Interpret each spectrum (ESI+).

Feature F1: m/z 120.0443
# ++++ > 50 %
92.049 [C6H6N+ (loss of CO)] 120.044 [precursor]
# ++ 5–20 %
65.039 [C5H5+ (loss of C2HNO)]
# + ≤ 5 %
110.060
Annotation?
Likely formula C7H5NO ([M+H]+, ion C7H6NO+). Estimated probability 0.98. Elutes at 3.8 min.
Possible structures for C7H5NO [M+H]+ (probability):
- 2-Hydroxybenzonitrile, N#Cc1ccccc1O, p=0.44
- 4-Hydroxybenzonitrile, N#Cc1ccc(O)cc1, p=0.06
- Anthranil, c1ccc2nocc2c1, p=0.04
- other, p=0.46

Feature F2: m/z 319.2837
# ++++ > 50 %
89.059 151.096 [C6H15O4+ (loss of C12H24)]
# +++ 20–50 %
57.070 [C4H9+] 71.085 [C5H11+] 133.086
# ++ 5–20 %
85.101 [C6H13+] 319.284 [precursor]
# + ≤ 5 %
289.198
Identity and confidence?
Level 2: Triethylene Glycol Monododecyl Ether | C18H38O4 | [M+H]+ | CCCCCCCCCCCCOCCOCCOCCO The spectrum does not place double bonds or branches. Elutes at 8.2 min.

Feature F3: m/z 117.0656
# ++++ > 50 %
75.055 [C2H7N2O+ (loss of C2H2O)] 100.039 [C4H6NO2+ (loss of NH3)]
# +++ 20–50 %
60.044 [C2H6NO+ (loss of C2H3NO)]
# ++ 5–20 %
57.045 [C2H5N2+ (loss of C2H4O2)] 72.044 [C3H6NO+ (loss of CH3NO)] 76.039 [C2H6NO2+ (loss of C2H3N)]
# + ≤ 5 %
66.076 72.961 100.075
What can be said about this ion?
Likely formula C4H8N2O2 ([M+H]+, ion C4H9N2O2+). Estimated probability 0.89. Elutes at 9.1 min.
Possible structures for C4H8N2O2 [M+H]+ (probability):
- N-acetyl-2-aminoacetamide, CC(=O)NC(=O)CN, p=0.14
- other, p=0.86

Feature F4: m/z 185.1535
# ++++ > 50 %
55.054 [C4H7+ (loss of C7H14O2)] 67.054 [C5H7+ (loss of C6H14O2)] 69.070 [C5H9+ (loss of C6H12O2)] 71.049 [C4H7O+ (loss of C7H14O)] 81.070 [C6H9+ (loss of C5H12O2)] 83.085 [C6H11+ (loss of C5H10O2)] 93.070 [C7H9+ (loss of C4H12O2)] 107.085 [C8H11+ (loss of C3H10O2)] 185.154 [precursor]
# +++ 20–50 %
57.034 [C3H5O+ (loss of C8H16O)] 57.070 [C4H9+ (loss of C7H12O2)] 79.054 [C6H7+ (loss of C5H14O2)] 85.065 [C5H9O+ (loss of C6H12O)] 95.085 [C7H11+ (loss of C4H10O2)] 97.065 [C6H9O+ (loss of C5H12O)] 97.101 [C7H13+ (loss of C4H8O2)] 109.101 [C8H13+ (loss of C3H8O2)] 116.965 117.980 121.101 [C9H13+ (loss of C2H8O2)] 149.132 [C11H17+ (loss of 2 H2O)] 167.107
Identity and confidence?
Composition C11H21O2+; not identified further. Estimated probability 1.00. Elutes at 1.1 min.

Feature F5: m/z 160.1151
# ++++ > 50 %
143.088 [C8H15S+ (loss of NH3)]
# +++ 20–50 %
81.070 [C6H9+ (loss of C2H9NS)]
# ++ 5–20 %
55.054 [C4H7+ (loss of C4H11NS)] 61.011 [C2H5S+ (loss of C6H13N)] 73.010 [C3H5S+ (loss of C5H13N)] 87.026 [C4H7S+ (loss of C4H11N)] 100.112 [C6H14N+ (loss of C2H4S)] 113.963 115.057 [C6H11S+ (loss of C2H7N)] 118.065 160.115 [precursor]
# + ≤ 5 %
55.935 56.942 58.995 69.070 72.937 79.054 90.947 97.101 [C7H13+ (loss of CH5NS)] 114.091 129.953 131.973
Identity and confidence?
Likely formula C8H17NS ([M+H]+, ion C8H18NS+). Estimated probability 0.95. Elutes at 4.3 min.
Possible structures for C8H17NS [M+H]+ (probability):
- 2-Pentylthiazolidine, CCCCCC1NCCS1, p=0.21
- other, p=0.79

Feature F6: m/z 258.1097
# ++++ > 50 %
104.107 [C5H14NO+ (loss of C3H7O5P)]
# +++ 20–50 %
258.109 [precursor]
# ++ 5–20 %
60.081 [C3H10N+ (loss of C5H11O6P)] 86.096 [C5H12N+ (loss of C3H9O6P)] 124.999 [C2H6O4P+ (loss of C6H15NO2)] 184.073 [C5H15NO4P+ (loss of C3H6O2)]
Which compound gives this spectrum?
Level 2: Glycero-3-phosphocholine | C8H21NO6P | [M]+ | C[N+](C)(C)CCOP(=O)(O)OCC(O)CO. Belongs to Lipids and lipid-like molecules / Glycerophospholipids. Elutes at 1.1 min.

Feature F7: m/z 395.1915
# ++++ > 50 %
105.070 [C8H9+] 313.182 331.193 [C23H25NO+•] 395.191 [precursor]
# +++ 20–50 %
67.054 [C5H7+] 71.085 [C5H11+] 79.054 [C6H7+] 85.101 [C6H13+] 91.054 [C7H7+] 93.070 [C7H9+] 95.085 [C7H11+] 113.096 [C7H13O+] 131.085 [C10H11+] 295.172 [C20H22FN+•] 377.180 [C24H23F2N2+ (loss of H2O)]
# ++ 5–20 %
81.070 [C6H9+] 99.080 [C6H11O+] 107.085 [C8H11+] 117.070 [C9H9+] 119.085 135.080 [C9H11O+] 247.168
Annotation?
Formula only (level 4): C24H24F2N2O, [M+H]+. Elutes at 5.4 min.

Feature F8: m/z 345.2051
# ++++ > 50 %
345.205 [precursor]
# ++ 5–20 %
93.070 [C7H9+] 97.065 [C6H9O+] 121.064 [C8H9O+] 173.096 [C12H13O+ (loss of C9H16O3)]
# + ≤ 5 %
72.893 86.972 95.085 [C7H11+] 105.069 [C8H9+] 119.085 [C9H11+] 143.085 [C11H11+] 145.101 [C11H13+] 147.080 [C10H11O+ (loss of C11H18O3)] 149.096 [C10H13O+ (loss of C11H16O3)] 159.116 [C12H15+ (loss of C9H14O4)] 242.168
Identity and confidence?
Composition C21H29O4+; not identified further. Class: Steroids and steroid derivatives. Estimated probability 1.00. Elutes at 5.4 min.

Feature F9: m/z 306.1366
# ++++ > 50 %
138.021 [C3H8NO3S+ (loss of C10H16O2)]
# +++ 20–50 %
81.070 [C6H9+] 95.085 [C7H11+] 120.995 [C3H5O3S+ (loss of C10H19NO2)] 123.116 [C9H15+ (loss of C4H9NO5S)] 151.111 [C10H15O+ (loss of C3H9NO4S)]
# ++ 5–20 %
59.008 67.054 [C5H7+] 67.909 81.089 93.069 [C7H9+] 99.044 [C5H7O2+] 109.101 [C8H13+ (loss of C5H11NO5S)] 109.112 120.011 [C3H6NO2S+ (loss of C10H18O3)] 157.811 169.122 [C10H17O2+ (loss of C3H7NO3S)] 278.294 306.137 [precursor]
Best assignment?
Composition C13H24NO5S+; not identified further. Estimated probability 0.97. Elutes at 3.9 min.

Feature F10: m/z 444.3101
# ++++ > 50 %
136.075 [C8H10NO+] 165.054 [C9H9O3+] 182.081 [C9H12NO3+]
# +++ 20–50 %
444.310 [precursor]
# ++ 5–20 %
67.054 81.070 [C6H9+] 91.054 [C7H7+] 95.085 [C7H11+] 119.049 [C8H7O+] 123.044 [C7H7O2+] 147.043 [C9H7O2+]
# + ≤ 5 %
106.025 109.100 [C8H13+] 139.049 156.188 363.828
Annotation?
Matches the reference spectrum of FA 18:2 amide of tyrosine: C27H41NO4, ion [M+H]+. The chain is known only by its carbons and double bonds. Elutes at 8.0 min.

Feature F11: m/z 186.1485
# ++++ > 50 %
86.096 [C5H12N+ (loss of C5H8O2)] 123.116 [C9H15+ (loss of CH5NO2)] 140.143 [C9H18N+ (loss of CH2O2)] 186.148 [precursor]
# +++ 20–50 %
81.070 [C6H9+ (loss of C4H11NO2)] 123.080 [C8H11O+ (loss of C2H9NO)] 151.075
# ++ 5–20 %
55.054 [C4H7+ (loss of C6H13NO2)] 57.070 [C4H9+ (loss of C6H11NO2)] 65.966 67.054 [C5H7+ (loss of C5H13NO2)] 69.070 [C5H9+ (loss of C5H11NO2)] 70.065 [C4H8N+ (loss of C6H12O2)] 74.023 [C2H4NO2+ (loss of C8H16)] 79.054 [C6H7+ (loss of C4H13NO2)] 83.085 [C6H11+ (loss of C4H9NO2)] 95.085 [C7H11+ (loss of C3H9NO2)] 113.964 130.122 [C7H16NO+ (loss of C3H4O)] 157.992 158.117 [C8H16NO2+ (loss of C2H4)] 167.977
Which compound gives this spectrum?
Likely formula C10H19NO2 ([M+H]+, ion C10H20NO2+). Class: Carboxylic acids and derivatives. Estimated probability 0.86. Elutes at 4.2 min.
Possible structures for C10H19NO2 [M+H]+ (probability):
- 2-aminodec-9-enoic acid, C=CCCCCCCC(N)C(=O)O, p=0.14
- 5-pentylpyrrolidine-2-carboxylic acid, CCCCCC1CCC(C(=O)O)N1, p=0.12
- 6-butylpiperidine-2-carboxylic acid, CCCCC1CCCC(C(=O)O)N1, p=0.03
- other, p=0.71

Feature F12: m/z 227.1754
# ++++ > 50 %
114.091 [C6H12NO+ (loss of C6H11NO)]
# ++ 5–20 %
55.054 [C4H7+ (loss of C8H16N2O2)] 57.070 [C4H9+ (loss of C8H14N2O2)] 69.070 [C5H9+ (loss of C7H14N2O2)] 81.070 [C6H9+ (loss of C6H14N2O2)] 95.086 [C7H11+ (loss of C5H12N2O2)] 100.112 [C6H14N+ (loss of C6H9NO2)] 107.085 [C8H11+ (loss of C4H12N2O2)] 227.177 [precursor]
# + ≤ 5 %
68.049 79.054 [C6H7+ (loss of C6H16N2O2)] 83.085 [C6H11+ (loss of C6H12N2O2)] 85.065 [C5H9O+ (loss of C7H14N2O)] 86.096 93.070 [C7H9+ (loss of C5H14N2O2)] 97.028 97.065 109.101 [C8H13+ (loss of C4H10N2O2)] 121.101 135.116 173.132 209.167
Which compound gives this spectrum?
Composition C12H23N2O2+; not identified further. Estimated probability 0.99. Elutes at 3.3 min.

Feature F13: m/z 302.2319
# ++++ > 50 %
266.211 [C16H28NO2+ (loss of 2 H2O)] 284.221 [C16H30NO3+ (loss of H2O)]
# +++ 20–50 %
248.200 [C16H26NO+ (loss of 3 H2O)] 302.231 [precursor]
# ++ 5–20 %
55.054 [C4H7+] 56.050 [C3H6N+] 67.054 [C5H7+] 69.070 [C5H9+] 79.054 [C6H7+] 81.070 [C6H9+] 82.065 [C5H8N+] 83.085 [C6H11+] 93.070 [C7H9+] 94.065 [C6H8N+] 95.085 [C7H11+] 107.085 [C8H11+ (loss of C8H21NO4)] 220.205 [C15H26N+ (loss of CH6O4)] 236.200 [C15H26NO+ (loss of CH6O3)] 254.211 [C15H28NO2+ (loss of CH4O2)]
# + ≤ 5 %
91.054 [C7H7+] 119.085 [C9H11+ (loss of C7H21NO4)] 121.101 [C9H13+ (loss of C7H19NO4)]
What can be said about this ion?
Composition C16H32NO4+; not identified further. Estimated probability 1.00. Elutes at 4.9 min.
Possible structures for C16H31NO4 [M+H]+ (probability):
- O=C(O)CCCCCCCCCC1CCC(O)C(CO)N1 (in silico), p=0.11
- other, p=0.89

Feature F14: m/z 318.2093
# ++++ > 50 %
77.005 [C2H5OS+] 94.032 [C2H8NOS+]
# +++ 20–50 %
318.207 [precursor]
# ++ 5–20 %
67.054 [C5H7+] 69.070 [C5H9+] 76.021 [C2H6NS+] 95.085 [C7H11+] 109.101 [C8H13+] 165.164 [C12H21+ (loss of C4H11NO3S)] 177.838
# + ≤ 5 %
50.917
Best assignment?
Composition C16H32NO3S+; not identified further. Estimated probability 0.91. Elutes at 5.7 min.

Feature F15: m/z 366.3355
# ++++ > 50 %
366.335 [precursor]
# +++ 20–50 %
67.054 [C5H7+] 81.070 [C6H9+] 307.262 [C20H35O2+ (loss of C3H9N)]
# ++ 5–20 %
55.054 [C4H7+] 69.070 [C5H9+] 83.085 [C6H11+] 93.070 [C7H9+] 95.085 [C7H11+] 109.101 [C8H13+]
# + ≤ 5 %
57.070 [C4H9+] 79.054 [C6H7+] 91.054 [C7H7+] 107.086 [C8H11+] 109.107 123.116 [C9H15+] 200.904
Identity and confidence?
Composition C23H44NO2+; not identified further. Estimated probability 1.00. Elutes at 7.3 min.

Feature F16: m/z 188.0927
# ++++ > 50 %
147.066 [C7H7N4+ (loss of C2H3N)] 147.079 [C8H9N3+•]
# +++ 20–50 %
106.040 [C5H4N3+ (loss of C4H6N2)] 106.052 [C6H6N2+•] 120.055 [C6H6N3+ (loss of C3H4N2)] 165.077 188.090 [precursor]
# ++ 5–20 %
65.026 [C4H3N+•] 79.029 [C4H3N2+ (loss of C5H7N3)] 83.085 88.021 93.045 [C5H5N2+ (loss of C4H5N3)] 95.060 [C5H7N2+ (loss of C4H3N3)] 97.101 107.060 [C6H7N2+ (loss of C3H3N3)] 146.071 [C8H8N3+ (loss of CH2N2)] 161.081 [C8H9N4+ (loss of HCN)] 170.117 173.081 175.199
# + ≤ 5 %
67.033
What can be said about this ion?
Composition C9H10N5+; not identified further. Estimated probability 0.98. Elutes at 9.9 min.

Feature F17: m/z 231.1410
# ++++ > 50 %
61.011 [C2H5S+ (loss of C10H18O2)] 69.070 [C5H9+ (loss of C7H14O2S)] 135.116 [C10H15+ (loss of C2H8O2S)] 153.127 [C10H17O+ (loss of C2H6OS)]
# +++ 20–50 %
55.054 [C4H7+ (loss of C8H16O2S)] 83.085 [C6H11+ (loss of C6H12O2S)] 93.070 [C7H9+ (loss of C5H14O2S)] 95.085 [C7H11+ (loss of C5H12O2S)] 97.064 [C6H9O+ (loss of C6H14OS)] 107.085 [C8H11+ (loss of C4H12O2S)] 109.101 [C8H13+ (loss of C4H10O2S)]
# ++ 5–20 %
57.034 [C3H5O+ (loss of C9H18OS)] 57.070 [C4H9+ (loss of C8H14O2S)] 67.054 [C5H7+ (loss of C7H16O2S)] 73.028 [C3H5O2+ (loss of C9H18S)] 79.054 [C6H7+ (loss of C6H16O2S)] 81.070 [C6H9+ (loss of C6H14O2S)] 83.049 [C5H7O+ (loss of C7H16OS)] 111.080 [C7H11O+ (loss of C5H12OS)] 111.116 [C8H15+ (loss of C4H8O2S)] 171.137 [C10H19O2+ (loss of C2H4S)] 231.140 [precursor]
What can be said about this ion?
Composition C12H23O2S+; not identified further. Estimated probability 0.99. Elutes at 5.2 min.

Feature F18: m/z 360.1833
# ++++ > 50 %
300.162 [C15H26NO3S+ (loss of C2H4O2)]
# +++ 20–50 %
130.049 [C5H8NO3+] 258.151 [C13H24NO2S+ (loss of C4H6O3)]
# ++ 5–20 %
57.070 [C4H9+] 60.044 [C2H6NO+] 62.049 67.054 [C5H7+] 76.022 [C2H6NS+] 80.871 81.070 [C6H9+] 84.044 [C4H6NO+] 95.049 [C6H7O+] 110.986 111.026 [C6H7S+] 164.036 [C5H10NO3S+ (loss of C12H20O2)] 211.150 212.147 [C12H22NS+ (loss of C5H8O5)] 213.131 [C12H21OS+ (loss of C5H9NO4)]
Annotation?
Likely formula C17H29NO5S ([M+H]+, ion C17H30NO5S+). Class: Carboxylic acids and derivatives. Estimated probability 0.92. Elutes at 6.3 min.
Possible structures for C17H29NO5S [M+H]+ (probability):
- CCCCCCCCC1OC(=O)CC1SCC(NC(C)=O)C(=O)O (in silico), p=0.17
- other, p=0.83

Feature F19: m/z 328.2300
# ++++ > 50 %
81.070 [C6H9+] 311.203 [C18H31O2S+ (loss of NH3)] 328.230 [precursor]
# +++ 20–50 %
67.054 [C5H7+] 69.070 [C5H9+] 79.054 [C6H7+] 87.026 [C4H7S+] 93.070 [C7H9+] 95.085 [C7H11+] 107.085 [C8H11+] 121.101 [C9H13+]
# ++ 5–20 %
55.054 [C4H7+] 61.011 [C2H5S+] 105.070 [C8H9+] 109.101 [C8H13+] 127.021 [C6H7OS+] 135.116 [C10H15+ (loss of C8H19NO2S)] 141.036 [C7H9OS+ (loss of C11H25NO)] 157.105 [C9H17S+ (loss of C9H17NO2)] 171.119 [C10H19S+ (loss of C8H15NO2)] 191.178 [C14H23+ (loss of C4H11NO2S)] 251.182 [C16H27S+ (loss of C2H7NO2)]
What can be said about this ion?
Composition C18H34NO2S+; not identified further. Estimated probability 0.94. Elutes at 6.3 min.

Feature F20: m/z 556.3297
# ++++ > 50 %
520.308 [C29H46NO5S+ (loss of 2 H2O)]
# ++ 5–20 %
81.070 [C6H9+] 95.049 [C6H7O+] 95.085 [C7H11+] 97.101 [C7H13+] 105.070 [C8H9+] 109.101 [C8H13+] 119.085 [C9H11+] 126.021 [C2H8NO3S+] 145.100 [C11H13+] 159.116 [C12H15+] 161.131 [C12H17+] 173.132 [C13H17+] 191.180 211.147 [C16H19+] 253.194 [C19H25+] 269.189 [C19H25O+] 377.284 [C27H37O+ (loss of C2H13NO6S)] 395.292 [C27H39O2+ (loss of C2H11NO5S)] 502.294 538.319 [C29H48NO6S+ (loss of H2O)] 556.325 [precursor]
What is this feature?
Composition C29H50NO7S+; not identified further. Class: Steroids and steroid derivatives. Estimated probability 0.99. Elutes at 5.5 min.

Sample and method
Organism: Mus musculus
Instrument: Q Exactive
Study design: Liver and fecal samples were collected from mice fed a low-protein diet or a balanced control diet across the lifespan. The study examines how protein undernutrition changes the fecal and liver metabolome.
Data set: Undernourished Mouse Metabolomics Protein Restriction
